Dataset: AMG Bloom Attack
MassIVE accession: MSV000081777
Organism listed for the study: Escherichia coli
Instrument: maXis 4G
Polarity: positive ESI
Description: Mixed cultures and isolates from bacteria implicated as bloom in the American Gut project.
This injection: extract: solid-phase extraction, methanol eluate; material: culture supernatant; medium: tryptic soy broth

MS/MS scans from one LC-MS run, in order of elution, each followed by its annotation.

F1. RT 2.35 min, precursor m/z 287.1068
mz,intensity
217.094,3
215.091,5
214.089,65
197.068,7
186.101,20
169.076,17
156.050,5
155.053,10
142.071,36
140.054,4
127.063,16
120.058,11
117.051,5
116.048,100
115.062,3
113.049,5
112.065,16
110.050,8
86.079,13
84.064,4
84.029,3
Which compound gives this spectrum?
Unknown.

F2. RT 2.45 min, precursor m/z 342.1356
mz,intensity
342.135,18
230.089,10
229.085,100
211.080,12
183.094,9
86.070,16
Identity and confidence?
No annotation.

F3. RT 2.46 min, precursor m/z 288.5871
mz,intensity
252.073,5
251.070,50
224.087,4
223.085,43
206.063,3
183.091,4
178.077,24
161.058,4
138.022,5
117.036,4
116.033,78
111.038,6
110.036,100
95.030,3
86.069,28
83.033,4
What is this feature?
Unassigned.

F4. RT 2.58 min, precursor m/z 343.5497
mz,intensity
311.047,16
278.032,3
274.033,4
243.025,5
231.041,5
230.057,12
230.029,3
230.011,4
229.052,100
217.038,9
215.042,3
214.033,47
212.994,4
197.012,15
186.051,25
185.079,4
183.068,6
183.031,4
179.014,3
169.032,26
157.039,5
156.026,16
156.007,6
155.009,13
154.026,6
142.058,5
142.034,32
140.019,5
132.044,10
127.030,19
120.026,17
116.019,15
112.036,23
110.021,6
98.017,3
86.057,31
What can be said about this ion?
No confident match or formula.

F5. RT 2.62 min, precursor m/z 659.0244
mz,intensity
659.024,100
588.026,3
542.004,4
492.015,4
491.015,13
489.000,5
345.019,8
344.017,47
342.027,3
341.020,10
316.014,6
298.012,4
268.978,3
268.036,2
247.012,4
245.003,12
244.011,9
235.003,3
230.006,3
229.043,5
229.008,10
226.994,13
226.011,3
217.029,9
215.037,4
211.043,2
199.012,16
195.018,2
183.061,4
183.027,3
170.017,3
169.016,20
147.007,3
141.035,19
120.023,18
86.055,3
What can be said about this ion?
No annotation.

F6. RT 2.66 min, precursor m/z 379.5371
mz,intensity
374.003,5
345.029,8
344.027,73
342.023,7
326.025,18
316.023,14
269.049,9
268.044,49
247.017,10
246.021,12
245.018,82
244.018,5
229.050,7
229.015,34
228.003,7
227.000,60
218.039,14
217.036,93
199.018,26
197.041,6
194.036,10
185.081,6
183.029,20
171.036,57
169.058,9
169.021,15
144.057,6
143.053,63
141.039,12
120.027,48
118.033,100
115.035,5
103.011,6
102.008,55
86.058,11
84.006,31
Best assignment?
Unknown.

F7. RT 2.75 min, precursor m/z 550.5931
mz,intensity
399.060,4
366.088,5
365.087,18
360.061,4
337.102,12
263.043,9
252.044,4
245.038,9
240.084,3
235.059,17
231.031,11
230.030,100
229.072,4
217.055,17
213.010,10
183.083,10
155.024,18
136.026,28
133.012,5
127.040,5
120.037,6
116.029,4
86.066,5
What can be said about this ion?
No confident match or formula.

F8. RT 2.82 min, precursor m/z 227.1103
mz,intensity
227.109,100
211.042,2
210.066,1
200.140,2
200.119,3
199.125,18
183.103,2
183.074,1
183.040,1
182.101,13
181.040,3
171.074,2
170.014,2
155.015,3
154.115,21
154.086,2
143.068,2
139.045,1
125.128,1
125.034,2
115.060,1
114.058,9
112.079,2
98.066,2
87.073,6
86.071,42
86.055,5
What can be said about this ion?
No confident match or formula.

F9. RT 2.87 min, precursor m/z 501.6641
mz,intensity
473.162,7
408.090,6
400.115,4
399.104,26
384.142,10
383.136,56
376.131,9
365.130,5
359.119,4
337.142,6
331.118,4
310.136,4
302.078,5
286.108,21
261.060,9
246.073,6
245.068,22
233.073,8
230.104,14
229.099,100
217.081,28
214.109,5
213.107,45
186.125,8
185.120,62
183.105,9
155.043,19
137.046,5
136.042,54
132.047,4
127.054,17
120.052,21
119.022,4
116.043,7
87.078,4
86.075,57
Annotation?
Not annotated.

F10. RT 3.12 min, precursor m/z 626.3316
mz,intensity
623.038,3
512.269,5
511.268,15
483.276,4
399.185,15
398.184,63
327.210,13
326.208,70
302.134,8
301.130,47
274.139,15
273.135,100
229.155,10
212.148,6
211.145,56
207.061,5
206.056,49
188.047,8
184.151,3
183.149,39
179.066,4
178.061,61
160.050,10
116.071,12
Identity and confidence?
Ion C31H44N7O7+, likely [M+H]+ of C31H43N7O7; structure open. Estimated probability 0.96.
Fragment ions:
  116.071 = C5H10NO2+
  160.050 = C8H6N3O+
  178.061 = C8H8N3O2+
  183.149 = C10H19N2O+
  206.056 = C9H8N3O3+
  211.145 = C11H19N2O2+
  229.155 = C11H21N2O3+
  398.184 = C20H24N5O4+

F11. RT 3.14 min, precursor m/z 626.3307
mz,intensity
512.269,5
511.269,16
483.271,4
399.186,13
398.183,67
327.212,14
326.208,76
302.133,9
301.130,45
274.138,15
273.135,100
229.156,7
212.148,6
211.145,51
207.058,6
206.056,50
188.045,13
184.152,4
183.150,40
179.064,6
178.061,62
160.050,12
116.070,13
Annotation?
Ion C31H44N7O7+, likely [M+H]+ of C31H43N7O7; structure open. Class: Carboxylic acids and derivatives. Estimated probability 0.96.
Fragment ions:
  116.070 = C5H10NO2+
  160.050 = C8H6N3O+
  178.061 = C8H8N3O2+
  183.150 = C10H19N2O+
  188.045 = C9H6N3O2+
  206.056 = C9H8N3O3+
  211.145 = C11H19N2O2+
  398.183 = C20H24N5O4+

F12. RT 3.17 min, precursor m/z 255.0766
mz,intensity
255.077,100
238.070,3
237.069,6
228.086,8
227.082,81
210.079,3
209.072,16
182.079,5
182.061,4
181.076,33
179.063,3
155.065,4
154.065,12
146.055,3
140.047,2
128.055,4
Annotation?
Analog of 11-Hydroxycanthin-6-one (O=c1cccc2c1c1cc[nH]c3ccc(=O)n2c31); mass difference +18.0106, +H2O. That gives C14H11N2O3+. The formula is firmer than the structure.
Fragment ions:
  154.065 = C11H8N+
  181.076 = C12H9N2+ (C2H2O3 lost)
  182.061 = C12H8NO+ (C2H3NO2 lost)
  209.072 = C13H9N2O+ (CH2O2 lost)
  227.082 = C13H11N2O2+ (CO lost)
  255.077 = C14H11N2O3+ precursor
